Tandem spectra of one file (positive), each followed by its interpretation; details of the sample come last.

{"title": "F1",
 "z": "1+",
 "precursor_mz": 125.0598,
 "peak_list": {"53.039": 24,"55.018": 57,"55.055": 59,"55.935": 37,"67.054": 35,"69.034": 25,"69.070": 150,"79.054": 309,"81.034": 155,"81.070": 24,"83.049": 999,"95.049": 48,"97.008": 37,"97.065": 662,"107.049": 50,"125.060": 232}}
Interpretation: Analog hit: Benzyl alcohol | OCc1ccccc1 | [M+H]+ | delta +15.9949 | +O. That gives C7H8O2 ([M+H]+). Suggests an extra oxygen (hydroxylated or oxidized form). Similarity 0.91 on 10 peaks. RT = 2.7 min.
Peak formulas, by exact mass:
  53.039: C4H5+
  55.055: C4H7+
  67.054: C5H7+
  69.034: C4H5O+
  69.070: C5H9+
  79.054: C6H7+
  81.034: C5H5O+
  81.070: C6H9+
  83.049: C5H7O+
  95.049: C6H7O+
  97.065: C6H9O+
  107.049: C7H7O+
  125.060: precursor

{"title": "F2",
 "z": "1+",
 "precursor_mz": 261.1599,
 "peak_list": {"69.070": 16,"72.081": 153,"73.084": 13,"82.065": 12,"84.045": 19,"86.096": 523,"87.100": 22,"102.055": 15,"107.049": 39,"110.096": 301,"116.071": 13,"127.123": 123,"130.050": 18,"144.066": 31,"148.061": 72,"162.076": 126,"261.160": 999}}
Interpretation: Ion formula C15H21N2O2+; adduct and structure open. (p = 1.00). RT = 0.5 min.
Peak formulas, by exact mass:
  72.081: C4H10N+
  86.096: C5H12N+
  107.049: C7H7O+
  110.096: C7H12N+
  127.123: C7H15N2+
  261.160: precursor

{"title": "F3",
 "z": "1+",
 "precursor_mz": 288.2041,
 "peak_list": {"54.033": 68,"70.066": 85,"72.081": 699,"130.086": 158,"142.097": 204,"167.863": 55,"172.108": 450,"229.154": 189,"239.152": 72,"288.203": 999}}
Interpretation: Ion C12H26N5O3+, likely [M+H]+ of C12H25N5O3; structure open. (p = 0.94). RT = 0.9 min.
Peak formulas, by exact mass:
  54.033: C3H4N+
  70.066: C4H8N+
  72.081: C4H10N+
  130.086: C6H12NO2+
  142.097: C6H12N3O+
  172.108: C7H14N3O2+
  229.154: C11H21N2O3+
  288.203: precursor

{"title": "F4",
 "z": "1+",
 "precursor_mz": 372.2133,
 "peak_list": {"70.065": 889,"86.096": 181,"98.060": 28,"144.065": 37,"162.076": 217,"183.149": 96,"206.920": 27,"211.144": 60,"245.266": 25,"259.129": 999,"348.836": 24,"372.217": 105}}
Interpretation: Ion C17H30N3O6+, likely [M+H]+ of C17H29N3O6; structure open. (p = 1.00). RT = 2.2 min.
Peak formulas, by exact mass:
  70.065: C4H8N+
  86.096: C5H12N+
  162.076: C6H12NO4+
  183.149: C10H19N2O+
  211.144: C11H19N2O2+
  259.129: C11H19N2O5+
  372.217: precursor

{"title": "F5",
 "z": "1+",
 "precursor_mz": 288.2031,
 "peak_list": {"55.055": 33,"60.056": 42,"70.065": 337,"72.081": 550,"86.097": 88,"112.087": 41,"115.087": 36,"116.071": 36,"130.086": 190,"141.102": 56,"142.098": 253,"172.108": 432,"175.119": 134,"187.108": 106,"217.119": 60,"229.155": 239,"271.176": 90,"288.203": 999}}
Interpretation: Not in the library, but it fragments like Valylarginine (CC(C)C(N)C(=O)NC(CCCN=C(N)N)C(=O)O) offset by +14.0157 = +CH2. Ion C12H26N5O3+, neutral C12H25N5O3. The scaffold is a hypothesis. RT = 0.4 min.
Peak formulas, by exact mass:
  55.055: C4H7+
  70.065: C4H8N+
  72.081: C4H10N+
  86.097: C5H12N+
  112.087: C5H10N3+
  115.087: C5H11N2O+
  116.071: C5H10NO2+
  130.086: C6H12NO2+
  141.102: C7H13N2O+
  142.098: C6H12N3O+
  172.108: C7H14N3O2+
  175.119: C6H15N4O2+
  229.155: C11H21N2O3+
  271.176: C12H23N4O3+
  288.203: precursor

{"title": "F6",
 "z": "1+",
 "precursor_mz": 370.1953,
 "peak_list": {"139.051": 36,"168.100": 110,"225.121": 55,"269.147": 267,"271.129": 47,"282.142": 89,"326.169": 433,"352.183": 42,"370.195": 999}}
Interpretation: Ion C15H29N3NaO6+, likely [M+Na]+ of C15H29N3O6; structure open. (p = 0.96). RT = 2.5 min.
Peak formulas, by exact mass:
  139.051: C6H7N2O2+
  168.100: C7H15NNaO2+
  225.121: C9H18N2NaO3+
  269.147: C11H22N2NaO4+
  271.129: C12H19N2O5+
  282.142: C11H21N3NaO4+
  326.169: C13H25N3NaO5+
  370.195: precursor

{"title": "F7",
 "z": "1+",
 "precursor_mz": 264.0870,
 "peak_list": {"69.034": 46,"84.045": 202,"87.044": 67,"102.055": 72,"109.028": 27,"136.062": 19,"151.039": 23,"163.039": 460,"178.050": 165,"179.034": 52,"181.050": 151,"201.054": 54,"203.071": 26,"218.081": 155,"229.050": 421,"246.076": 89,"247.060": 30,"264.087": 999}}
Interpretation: Ion formula C13H14NO5+; adduct and structure open. (p = 0.99). RT = 2.5 min.
Peak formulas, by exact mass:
  69.034: C4H5O+
  84.045: C4H6NO+
  87.044: C4H7O2+
  102.055: C4H8NO2+
  109.028: C6H5O2+
  151.039: C8H7O3+
  163.039: C9H7O3+
  178.050: C9H8NO3+
  179.034: C9H7O4+
  181.050: C9H9O4+
  201.054: C12H9O3+
  203.071: C12H11O3+
  218.081: C12H12NO3+
  229.050: C13H9O4+
  246.076: C13H12NO4+
  247.060: C13H11O5+
  264.087: precursor

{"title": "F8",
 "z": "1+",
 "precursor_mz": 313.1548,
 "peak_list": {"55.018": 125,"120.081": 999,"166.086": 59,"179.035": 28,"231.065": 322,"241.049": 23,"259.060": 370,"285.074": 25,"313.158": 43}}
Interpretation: [M+H]+ of C18H20N2O3: Phe-Phe, NC(Cc1ccccc1)C(=O)NC(Cc1ccccc1)C(=O)O, or an isomer much like it. Class: Carboxylic acids and derivatives. (p = 0.92). RT = 3.0 min.
Peak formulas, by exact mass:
  55.018: C3H3O+
  120.081: C8H10N+
  166.086: C9H12NO2+
  313.158: precursor
Possible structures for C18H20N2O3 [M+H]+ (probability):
  0.92 Phe-Phe, NC(Cc1ccccc1)C(=O)NC(Cc1ccccc1)C(=O)O
  0.08 none of these

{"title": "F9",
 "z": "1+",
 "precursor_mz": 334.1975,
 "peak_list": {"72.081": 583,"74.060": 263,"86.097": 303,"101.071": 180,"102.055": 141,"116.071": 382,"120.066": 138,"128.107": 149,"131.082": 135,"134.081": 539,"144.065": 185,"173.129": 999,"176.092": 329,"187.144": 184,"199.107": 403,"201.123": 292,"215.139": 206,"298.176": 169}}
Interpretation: Ion C14H28N3O6+, likely [M+H]+ of C14H27N3O6; structure open. (p = 0.98). RT = 0.6 min.
Peak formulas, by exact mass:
  72.081: C4H10N+
  74.060: C3H8NO+
  86.097: C5H12N+
  101.071: C4H9N2O+
  102.055: C4H8NO2+
  116.071: C5H10NO2+
  120.066: C4H10NO3+
  128.107: C7H14NO+
  134.081: C5H12NO3+
  144.065: C6H10NO3+
  173.129: C8H17N2O2+
  176.092: C7H14NO4+
  187.144: C9H19N2O2+
  199.107: C9H15N2O3+
  201.123: C9H17N2O3+
  215.139: C10H19N2O3+
  298.176: C14H24N3O4+

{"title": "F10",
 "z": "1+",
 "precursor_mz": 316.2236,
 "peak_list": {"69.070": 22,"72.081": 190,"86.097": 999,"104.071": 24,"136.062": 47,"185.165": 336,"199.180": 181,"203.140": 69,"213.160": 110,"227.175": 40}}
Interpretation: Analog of H-Leu-Ile-OH (CCC(C)C(NC(=O)C(N)CC(C)C)C(=O)O); mass difference +71.0371, +C3H5NO. Likely C15H29N3O4, observed as [M+H]+. The scaffold is a hypothesis. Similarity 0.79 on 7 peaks. RT = 2.3 min.
Peak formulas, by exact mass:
  69.070: C5H9+
  72.081: C4H10N+
  86.097: C5H12N+
  185.165: C10H21N2O+
  199.180: C11H23N2O+
  203.140: C9H19N2O3+

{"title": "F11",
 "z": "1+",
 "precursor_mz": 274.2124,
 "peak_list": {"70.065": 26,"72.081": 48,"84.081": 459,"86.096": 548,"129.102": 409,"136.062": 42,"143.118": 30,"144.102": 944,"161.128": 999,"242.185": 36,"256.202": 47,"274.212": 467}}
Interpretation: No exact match. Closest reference: isoleucyl-lysine, CCC(C)C(N)C(=O)NC(CCCCN)C(=O)O ([M+H]+ 260.1969), shifted by +14.0157 (+CH2). Likely C13H27N3O3, observed as [M+H]+. Reads as one more CH2 (methylated form or homolog). The scaffold is a hypothesis. RT = 0.5 min.
Peak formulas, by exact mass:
  70.065: C4H8N+
  72.081: C4H10N+
  84.081: C5H10N+
  86.096: C5H12N+
  129.102: C6H13N2O+
  143.118: C7H15N2O+
  144.102: C7H14NO2+
  161.128: C7H17N2O2+
  242.185: C12H24N3O2+
  256.202: C13H26N3O2+
  274.212: precursor

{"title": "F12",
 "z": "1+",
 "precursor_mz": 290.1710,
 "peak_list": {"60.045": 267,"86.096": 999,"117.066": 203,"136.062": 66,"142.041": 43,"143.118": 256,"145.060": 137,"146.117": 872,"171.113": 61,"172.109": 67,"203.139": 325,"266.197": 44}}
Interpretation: Ion C12H24N3O5+, likely [M+H]+ of C12H23N3O5; structure open. (p = 0.99). RT = 2.1 min.
Peak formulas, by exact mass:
  60.045: C2H6NO+
  86.096: C5H12N+
  117.066: C4H9N2O2+
  143.118: C7H15N2O+
  145.060: C5H9N2O3+
  146.117: C7H16NO2+
  171.113: C8H15N2O2+
  172.109: C7H14N3O2+
  203.139: C9H19N2O3+
Possible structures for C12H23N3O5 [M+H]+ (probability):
  0.12 COC(=O)C(CC(C)C)NC(=O)CNC(=O)C(N)CO (in silico)
  0.88 none of these

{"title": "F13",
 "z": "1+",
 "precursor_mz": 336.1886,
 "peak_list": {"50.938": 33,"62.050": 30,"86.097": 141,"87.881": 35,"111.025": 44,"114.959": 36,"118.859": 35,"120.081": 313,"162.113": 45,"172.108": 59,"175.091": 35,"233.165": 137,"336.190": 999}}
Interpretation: Ion C15H27N3NaO4+, likely [M+Na]+ of C15H27N3O4; structure open. This ion alone may not settle the call. (p = 0.90). RT = 2.1 min.
Peak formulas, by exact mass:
  86.097: C5H12N+
  120.081: C8H10N+
  162.113: C7H16NO3+
  172.108: C7H14N3O2+
  233.165: C14H21N2O+
  336.190: precursor

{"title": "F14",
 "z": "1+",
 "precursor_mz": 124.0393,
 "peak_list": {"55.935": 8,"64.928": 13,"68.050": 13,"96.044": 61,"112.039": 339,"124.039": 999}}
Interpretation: Ion formula C6H6NO2+; adduct and structure open. (p = 0.98). RT = 0.7 min.
Peak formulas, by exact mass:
  96.044: C5H6NO+
  124.039: precursor

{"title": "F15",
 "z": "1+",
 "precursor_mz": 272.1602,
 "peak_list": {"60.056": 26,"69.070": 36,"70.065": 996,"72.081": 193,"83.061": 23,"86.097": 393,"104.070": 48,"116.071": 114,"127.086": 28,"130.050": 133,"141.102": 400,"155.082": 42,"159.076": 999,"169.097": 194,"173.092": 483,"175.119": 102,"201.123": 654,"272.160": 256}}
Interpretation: Ion C12H22N3O4+, likely [M+H]+ of C12H21N3O4; structure open. (p = 0.97). RT = 0.5 min.
Peak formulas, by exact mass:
  70.065: C4H8N+
  72.081: C4H10N+
  86.097: C5H12N+
  104.070: C4H10NO2+
  116.071: C5H10NO2+
  130.050: C5H8NO3+
  141.102: C7H13N2O+
  155.082: C7H11N2O2+
  159.076: C6H11N2O3+
  169.097: C8H13N2O2+
  173.092: C7H13N2O3+
  201.123: C9H17N2O3+
  272.160: precursor

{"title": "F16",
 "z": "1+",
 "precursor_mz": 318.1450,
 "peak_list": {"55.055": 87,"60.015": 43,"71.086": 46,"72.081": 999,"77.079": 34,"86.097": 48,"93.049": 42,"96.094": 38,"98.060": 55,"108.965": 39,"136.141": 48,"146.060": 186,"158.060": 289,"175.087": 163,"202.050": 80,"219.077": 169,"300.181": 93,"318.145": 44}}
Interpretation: Ion formula C16H20N3O4+; adduct and structure open. Class: Carboxylic acids and derivatives. (p = 1.00). RT = 2.6 min.
Peak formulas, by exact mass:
  55.055: C4H7+
  71.086: C5H11+
  72.081: C4H10N+
  86.097: C5H12N+
  98.060: C5H8NO+
  146.060: C9H8NO+
  158.060: C10H8NO+
  175.087: C10H11N2O+
  202.050: C11H8NO3+
  219.077: C11H11N2O3+
  318.145: precursor

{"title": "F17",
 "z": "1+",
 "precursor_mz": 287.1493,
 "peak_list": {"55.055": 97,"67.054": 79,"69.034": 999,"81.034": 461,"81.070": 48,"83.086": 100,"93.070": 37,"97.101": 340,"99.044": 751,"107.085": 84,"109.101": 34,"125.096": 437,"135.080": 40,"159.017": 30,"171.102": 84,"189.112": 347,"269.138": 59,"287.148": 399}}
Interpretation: Best ion formula, uncertain: C14H23O6+. (p = 0.60). RT = 2.9 min.
Peak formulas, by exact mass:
  55.055: C4H7+
  67.054: C5H7+
  69.034: C4H5O+
  81.034: C5H5O+
  81.070: C6H9+
  83.086: C6H11+
  97.101: C7H13+
  99.044: C5H7O2+
  107.085: C8H11+
  125.096: C8H13O+
  135.080: C9H11O+
  171.102: C9H15O3+
  189.112: C9H17O4+
  269.138: C14H21O5+
  287.148: precursor

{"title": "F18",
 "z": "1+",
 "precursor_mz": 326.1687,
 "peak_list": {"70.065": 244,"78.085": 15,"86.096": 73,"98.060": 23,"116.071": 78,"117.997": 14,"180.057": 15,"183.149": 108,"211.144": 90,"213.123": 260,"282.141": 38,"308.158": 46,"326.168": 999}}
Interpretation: Ion C13H25N3NaO5+, likely [M+Na]+ of C13H25N3O5; structure open. This ion alone may not settle the call. (p = 0.93). RT = 0.6 min.
Peak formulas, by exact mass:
  70.065: C4H8N+
  86.096: C5H12N+
  98.060: C5H8NO+
  116.071: C5H10NO2+
  183.149: C10H19N2O+
  211.144: C11H19N2O2+
  213.123: C10H17N2O3+
  282.141: C11H21N3NaO4+
  308.158: C13H23N3NaO4+
  326.168: precursor

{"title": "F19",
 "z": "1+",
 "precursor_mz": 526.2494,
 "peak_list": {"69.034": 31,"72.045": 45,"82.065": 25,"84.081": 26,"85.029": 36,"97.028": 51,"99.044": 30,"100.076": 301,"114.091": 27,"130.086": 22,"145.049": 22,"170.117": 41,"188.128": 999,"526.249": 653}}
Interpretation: Best ion formula, uncertain: C22H40NO13+. (p = 0.67). RT = 0.3 min.
Peak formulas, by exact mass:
  72.045: C3H6NO+
  97.028: C5H5O2+
  100.076: C5H10NO+
  170.117: C9H16NO2+
  188.128: C9H18NO3+
  526.249: precursor

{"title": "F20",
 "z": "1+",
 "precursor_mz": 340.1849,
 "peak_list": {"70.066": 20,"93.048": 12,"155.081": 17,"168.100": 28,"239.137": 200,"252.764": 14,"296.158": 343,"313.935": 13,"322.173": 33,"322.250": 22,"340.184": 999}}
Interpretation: Ion C14H27N3NaO5+, likely [M+Na]+ of C14H27N3O5; structure open. (p = 0.98). RT = 2.5 min.
Peak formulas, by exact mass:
  70.066: C4H8N+
  155.081: C7H11N2O2+
  168.100: C7H15NNaO2+
  239.137: C10H20N2NaO3+
  296.158: C12H23N3NaO4+
  322.173: C14H25N3NaO4+
  340.184: precursor
Possible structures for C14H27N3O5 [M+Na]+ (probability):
  0.12 COC(=O)C(CC(C)C)NC(=O)C(C)NC(=O)C(N)C(C)O (in silico)
  0.04 CCC(C)C(NC(=O)C(C)NC(=O)C(N)C(C)O)C(=O)OC (in silico)
  0.84 none of these

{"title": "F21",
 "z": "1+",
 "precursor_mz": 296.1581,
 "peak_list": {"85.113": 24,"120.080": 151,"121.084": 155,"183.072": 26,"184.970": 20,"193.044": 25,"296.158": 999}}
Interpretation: Ion C12H23N3NaO4+, likely [M+Na]+ of C12H23N3O4; structure open. This ion alone may not settle the call. (p = 0.93). RT = 0.6 min.
Peak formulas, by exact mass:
  120.080: C8H10N+
  296.158: precursor

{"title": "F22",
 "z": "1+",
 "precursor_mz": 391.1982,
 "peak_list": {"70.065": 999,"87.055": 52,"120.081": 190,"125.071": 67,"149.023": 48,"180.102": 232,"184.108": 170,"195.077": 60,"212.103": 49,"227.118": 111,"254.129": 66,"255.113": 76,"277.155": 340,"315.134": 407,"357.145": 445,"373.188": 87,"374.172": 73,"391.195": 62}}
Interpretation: Ion C19H27N4O5+, likely [M+H]+ of C19H26N4O5; structure open. (p = 1.00). RT = 2.8 min.
Peak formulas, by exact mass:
  70.065: C4H8N+
  87.055: C3H7N2O+
  120.081: C8H10N+
  125.071: C6H9N2O+
  149.023: C8H5O3+
  180.102: C10H14NO2+
  184.108: C8H14N3O2+
  195.077: C9H11N2O3+
  212.103: C9H14N3O3+
  227.118: C14H15N2O+
  254.129: C15H16N3O+
  255.113: C15H15N2O2+
  277.155: C15H21N2O3+
  315.134: C17H19N2O4+
  373.188: C19H25N4O4+
  374.172: C19H24N3O5+
  391.195: precursor
Possible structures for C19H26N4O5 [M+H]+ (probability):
  0.21 COC(=O)C(Cc1ccccc1)NC(=O)C1CCCN1C(=O)C(N)CC(N)=O (in silico)
  0.79 none of these

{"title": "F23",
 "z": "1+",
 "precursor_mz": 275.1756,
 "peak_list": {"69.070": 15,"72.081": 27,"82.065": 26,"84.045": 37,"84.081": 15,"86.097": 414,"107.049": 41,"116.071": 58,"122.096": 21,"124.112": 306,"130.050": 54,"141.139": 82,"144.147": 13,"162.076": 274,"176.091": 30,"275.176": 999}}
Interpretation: Ion C16H23N2O2+, likely [M+H]+ of C16H22N2O2; structure open. (p = 0.95). RT = 0.7 min.
Peak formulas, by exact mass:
  72.081: C4H10N+
  82.065: C5H8N+
  84.045: C4H6NO+
  86.097: C5H12N+
  107.049: C7H7O+
  116.071: C5H10NO2+
  122.096: C8H12N+
  124.112: C8H14N+
  141.139: C8H17N2+
  275.176: precursor

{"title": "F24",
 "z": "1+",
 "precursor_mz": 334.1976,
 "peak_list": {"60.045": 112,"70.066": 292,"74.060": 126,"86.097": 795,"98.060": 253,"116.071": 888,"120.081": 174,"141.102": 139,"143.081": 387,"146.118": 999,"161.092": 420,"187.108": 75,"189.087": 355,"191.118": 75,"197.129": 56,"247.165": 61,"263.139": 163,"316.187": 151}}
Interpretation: Ion C14H28N3O6+, likely [M+H]+ of C14H27N3O6; structure open. (p = 1.00). RT = 2.3 min.
Peak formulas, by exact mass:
  60.045: C2H6NO+
  70.066: C4H8N+
  74.060: C3H8NO+
  86.097: C5H12N+
  98.060: C5H8NO+
  116.071: C5H10NO2+
  120.081: C8H10N+
  141.102: C7H13N2O+
  143.081: C6H11N2O2+
  146.118: C7H16NO2+
  161.092: C6H13N2O3+
  187.108: C8H15N2O3+
  189.087: C7H13N2O4+
  191.118: C11H15N2O+
  197.129: C10H17N2O2+
  247.165: C11H23N2O4+
  263.139: C14H19N2O3+
  316.187: C14H26N3O5+

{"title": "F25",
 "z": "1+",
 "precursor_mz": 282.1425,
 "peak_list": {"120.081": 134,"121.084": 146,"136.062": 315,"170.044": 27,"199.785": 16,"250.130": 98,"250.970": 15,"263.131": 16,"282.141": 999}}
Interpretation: Ion C11H21N3NaO4+, likely [M+Na]+ of C11H21N3O4; structure open. This ion alone may not settle the call. (p = 0.93). RT = 0.5 min.
Peak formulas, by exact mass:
  120.081: C8H10N+
  170.044: C7H8NO4+
  282.141: precursor

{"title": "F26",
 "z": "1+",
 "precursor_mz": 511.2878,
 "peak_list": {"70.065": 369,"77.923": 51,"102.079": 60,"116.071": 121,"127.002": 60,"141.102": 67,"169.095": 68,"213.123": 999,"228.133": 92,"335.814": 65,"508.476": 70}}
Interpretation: Ion C23H39N6O7+, likely [M+H]+ of C23H38N6O7; structure open. Class: Polypeptides. (p = 0.97). RT = 2.5 min.
Peak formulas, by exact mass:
  70.065: C4H8N+
  116.071: C5H10NO2+
  127.002: C5H3O4+
  141.102: C7H13N2O+
  213.123: C10H17N2O3+
  228.133: C10H18N3O3+

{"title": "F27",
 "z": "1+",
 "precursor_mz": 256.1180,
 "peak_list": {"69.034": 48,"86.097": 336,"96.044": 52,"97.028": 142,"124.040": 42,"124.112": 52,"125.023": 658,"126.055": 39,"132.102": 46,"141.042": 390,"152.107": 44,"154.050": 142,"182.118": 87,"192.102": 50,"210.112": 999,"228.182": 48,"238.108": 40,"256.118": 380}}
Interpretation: Ion C12H18NO5+, likely [M+H]+ of C12H17NO5; structure open. (p = 0.93). RT = 0.5 min.
Peak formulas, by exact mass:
  69.034: C4H5O+
  86.097: C5H12N+
  96.044: C5H6NO+
  97.028: C5H5O2+
  124.040: C6H6NO2+
  124.112: C8H14N+
  125.023: C6H5O3+
  132.102: C6H14NO2+
  141.042: C6H7NO3+•
  152.107: C9H14NO+
  154.050: C7H8NO3+
  182.118: C10H16NO2+
  192.102: C11H14NO2+
  210.112: C11H16NO3+
  238.108: C12H16NO4+
  256.118: precursor

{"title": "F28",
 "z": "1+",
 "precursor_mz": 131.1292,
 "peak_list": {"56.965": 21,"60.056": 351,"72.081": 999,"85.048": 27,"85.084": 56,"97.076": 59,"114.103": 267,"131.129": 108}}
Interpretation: Ion formula C5H15N4+; adduct and structure open. (p = 1.00). RT = 0.3 min.
Peak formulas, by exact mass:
  72.081: C4H10N+
  114.103: C5H12N3+
  131.129: precursor

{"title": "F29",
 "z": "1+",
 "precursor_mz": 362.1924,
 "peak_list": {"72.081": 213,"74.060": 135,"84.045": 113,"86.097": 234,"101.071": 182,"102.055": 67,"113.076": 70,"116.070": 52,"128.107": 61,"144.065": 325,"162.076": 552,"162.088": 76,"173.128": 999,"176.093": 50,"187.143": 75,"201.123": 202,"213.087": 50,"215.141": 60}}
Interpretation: Ion C15H28N3O7+, likely [M+H]+ of C15H27N3O7; structure open. (p = 0.98). RT = 0.7 min.
Peak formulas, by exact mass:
  72.081: C4H10N+
  74.060: C3H8NO+
  84.045: C4H6NO+
  86.097: C5H12N+
  101.071: C4H9N2O+
  102.055: C4H8NO2+
  116.070: C5H10NO2+
  128.107: C7H14NO+
  144.065: C6H10NO3+
  162.076: C6H12NO4+
  173.128: C8H17N2O2+
  201.123: C9H17N2O3+
  213.087: C9H13N2O4+

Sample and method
Source given for the study: environmental samples
MS platform: Q Exactive
Run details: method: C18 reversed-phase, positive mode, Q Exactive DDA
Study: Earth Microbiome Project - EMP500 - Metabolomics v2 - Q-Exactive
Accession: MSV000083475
